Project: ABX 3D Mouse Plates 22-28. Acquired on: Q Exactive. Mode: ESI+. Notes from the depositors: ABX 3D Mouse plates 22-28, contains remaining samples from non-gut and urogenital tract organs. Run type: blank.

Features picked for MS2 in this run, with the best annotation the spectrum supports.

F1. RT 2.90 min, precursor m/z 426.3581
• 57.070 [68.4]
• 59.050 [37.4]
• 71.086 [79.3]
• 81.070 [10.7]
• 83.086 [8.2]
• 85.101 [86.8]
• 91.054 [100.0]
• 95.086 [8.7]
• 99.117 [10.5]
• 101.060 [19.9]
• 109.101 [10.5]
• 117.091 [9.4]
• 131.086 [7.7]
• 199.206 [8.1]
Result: Formula only (level 4): ion C25H48NO4+; adduct uncertain.
Assigned peaks: 57.070 C4H9+; 59.050 C3H7O+; 71.086 C5H11+; 81.070 C6H9+; 83.086 C6H11+; 85.101 C6H13+; 91.054 C7H7+; 95.086 C7H11+; 99.117 C7H15+; 101.060 C5H9O2+; 109.101 C8H13+; 117.091 C6H13O2+; 131.086 C10H11+; 199.206 C13H27O+

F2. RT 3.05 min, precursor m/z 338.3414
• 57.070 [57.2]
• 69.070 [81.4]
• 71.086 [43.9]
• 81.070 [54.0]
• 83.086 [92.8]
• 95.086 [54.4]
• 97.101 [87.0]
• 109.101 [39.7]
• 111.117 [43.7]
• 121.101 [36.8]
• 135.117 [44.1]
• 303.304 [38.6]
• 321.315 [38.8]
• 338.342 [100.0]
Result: Lipid FA 22:1 amide (C22H43NO, [M+H]+), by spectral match. Double-bond position and branching are not determined. Class: fatty acid amide.
Assigned peaks: 57.070 C4H9+; 69.070 C5H9+; 71.086 C5H11+; 81.070 C6H9+; 83.086 C6H11+; 95.086 C7H11+; 97.101 C7H13+; 109.101 C8H13+; 111.117 C8H15+; 121.101 C9H13+; 135.117 C10H15+; 303.304 C22H39+ loss of H2O + NH3; 321.315 C22H41O+ loss of NH3; 338.342 C22H44NO+ precursor

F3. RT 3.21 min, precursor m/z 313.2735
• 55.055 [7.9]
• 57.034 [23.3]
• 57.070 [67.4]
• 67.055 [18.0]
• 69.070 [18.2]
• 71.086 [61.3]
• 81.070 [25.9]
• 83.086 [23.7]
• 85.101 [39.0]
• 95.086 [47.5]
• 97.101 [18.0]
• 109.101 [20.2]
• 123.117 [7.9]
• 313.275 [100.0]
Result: Ion formula C19H37O3+; adduct and structure open. Class: Glycerolipids. Estimated probability 1.00.
Assigned peaks: 55.055 C4H7+; 57.034 C3H5O+; 57.070 C4H9+; 67.055 C5H7+; 69.070 C5H9+; 71.086 C5H11+; 81.070 C6H9+; 83.086 C6H11+; 85.101 C6H13+; 95.086 C7H11+; 97.101 C7H13+; 109.101 C8H13+; 123.117 C9H15+; 313.275 C19H37O3+ precursor

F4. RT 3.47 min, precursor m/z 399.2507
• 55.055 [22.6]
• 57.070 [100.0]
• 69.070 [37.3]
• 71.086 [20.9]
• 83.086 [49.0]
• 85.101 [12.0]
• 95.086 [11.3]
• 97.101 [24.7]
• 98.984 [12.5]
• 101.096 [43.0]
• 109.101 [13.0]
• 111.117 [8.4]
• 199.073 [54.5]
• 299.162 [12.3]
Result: Tentative: Tri(butoxyethyl)phosphate (C18H39O7P, [M+H]+), CCCCOCCOP(=O)(OCCOCCCC)OCCOCCCC, or a close isomer. Class: Organic phosphoric acids and derivatives.
Assigned peaks: 55.055 C4H7+; 57.070 C4H9+; 83.086 C6H11+; 98.984 H4O4P+; 101.096 C6H13O+; 199.073 C6H16O5P+; 299.162 C12H28O6P+

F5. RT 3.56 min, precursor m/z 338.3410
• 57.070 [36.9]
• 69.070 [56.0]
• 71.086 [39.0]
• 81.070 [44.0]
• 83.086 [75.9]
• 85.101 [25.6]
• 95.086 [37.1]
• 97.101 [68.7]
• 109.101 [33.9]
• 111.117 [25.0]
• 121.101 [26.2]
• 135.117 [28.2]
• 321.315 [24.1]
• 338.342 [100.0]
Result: FA 22:1 amide, C22H43NO, [M+H]+ (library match). The chain is known only by its carbons and double bonds. Class: fatty acid amide.
Assigned peaks: 57.070 C4H9+; 69.070 C5H9+; 71.086 C5H11+; 81.070 C6H9+; 83.086 C6H11+; 85.101 C6H13+; 95.086 C7H11+; 97.101 C7H13+; 109.101 C8H13+; 111.117 C8H15+; 121.101 C9H13+; 135.117 C10H15+; 321.315 C22H41O+ loss of NH3; 338.342 C22H44NO+ precursor
